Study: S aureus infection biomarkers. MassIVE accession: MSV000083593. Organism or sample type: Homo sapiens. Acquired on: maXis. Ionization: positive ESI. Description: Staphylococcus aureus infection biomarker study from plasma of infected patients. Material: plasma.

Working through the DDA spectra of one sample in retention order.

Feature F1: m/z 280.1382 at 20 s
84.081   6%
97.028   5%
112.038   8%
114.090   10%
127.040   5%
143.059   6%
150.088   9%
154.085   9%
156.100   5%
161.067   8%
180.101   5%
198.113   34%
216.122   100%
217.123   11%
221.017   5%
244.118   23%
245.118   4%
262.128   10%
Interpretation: C11H22NO7+; most likely C11H21NO7 as [M+H]+. No structure assigned. Likely class: Carboxylic acids and derivatives.
Annotated peaks: 262.128: C11H20NO6+ loss of H2O; 244.118: C11H18NO5+ loss of 2 H2O; 216.122: C10H18NO4+ loss of CH2O2 + H2O; 198.113: C10H16NO3+ loss of CH6O4; 180.101: C10H14NO2+; 156.100: C8H14NO2+; 154.085: C8H12NO2+; 127.040: C6H7O3+; 114.090: C6H12NO+; 112.038: C5H6NO2+; 97.028: C5H5O2+; 84.081: C5H10N+
Structure candidates for C11H21NO7 [M+H]+, most likely first: CC(C)C(NCC(=O)C(O)C(O)C(O)CO)C(=O)O: 0.22; N-(1-Deoxy-1-fructosyl)valine, CC(C)C(NCC1(O)OC(CO)C(O)C1O)C(=O)O: 0.20; N-(1-deoxy-fructopyranos-1-yl)-valine betaine, CC(C)C(NCC1(O)OCC(O)C(O)C1O)C(=O)O: 0.19; CC(C)C(NC(C=O)C(O)C(O)C(O)CO)C(=O)O: 0.08; other: 0.31

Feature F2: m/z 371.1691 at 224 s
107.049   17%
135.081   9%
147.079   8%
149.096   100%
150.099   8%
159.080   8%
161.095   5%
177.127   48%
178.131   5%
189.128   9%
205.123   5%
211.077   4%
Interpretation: C18H27O8+; most likely C18H26O8 as [M+H]+. No structure assigned.
Annotated peaks: 205.123: C13H17O2+; 189.128: C13H17O+; 177.127: C12H17O+; 161.095: C11H13O+; 159.080: C11H11O+; 149.096: C10H13O+; 147.079: C10H11O+; 135.081: C9H11O+; 107.049: C7H7O+

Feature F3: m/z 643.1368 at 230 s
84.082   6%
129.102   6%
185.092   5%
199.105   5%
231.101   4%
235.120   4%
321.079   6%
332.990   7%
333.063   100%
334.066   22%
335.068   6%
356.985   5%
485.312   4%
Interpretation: Composition C24H28N8NaO8S2+; not identified further.
Annotated peaks: 129.102: C6H13N2O+; 84.082: C5H10N+

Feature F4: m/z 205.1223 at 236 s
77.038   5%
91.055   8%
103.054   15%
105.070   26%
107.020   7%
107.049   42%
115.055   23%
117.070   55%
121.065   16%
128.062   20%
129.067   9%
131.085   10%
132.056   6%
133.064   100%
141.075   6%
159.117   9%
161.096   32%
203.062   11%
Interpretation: Composition C13H17O2+; not identified further.
Annotated peaks: 161.096: C11H13O+ loss of C2H4O; 159.117: C12H15+ loss of CH2O2; 133.064: C9H9O+ loss of C4H8O; 131.085: C10H11+ loss of C3H6O2; 121.065: C8H9O+ loss of C5H8O; 117.070: C9H9+ loss of C4H8O2; 115.055: C9H7+ loss of C4H10O2; 107.049: C7H7O+ loss of C6H10O; 105.070: C8H9+; 103.054: C8H7+; 91.055: C7H7+; 77.038: C6H5+

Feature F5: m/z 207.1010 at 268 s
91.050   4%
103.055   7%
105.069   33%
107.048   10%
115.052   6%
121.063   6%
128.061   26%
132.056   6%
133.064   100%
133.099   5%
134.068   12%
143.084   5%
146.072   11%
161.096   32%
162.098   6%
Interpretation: C12H15O3+; most likely C12H14O3 as [M+H]+. No structure assigned.
Annotated peaks: 161.096: C11H13O+ loss of CH2O2; 143.084: C11H11+ loss of CH2O2 + H2O; 133.064: C9H9O+ loss of C3H6O2; 121.063: C8H9O+ loss of C4H6O2; 115.052: C9H7+ loss of C3H8O3; 107.048: C7H7O+; 105.069: C8H9+; 103.055: C8H7+
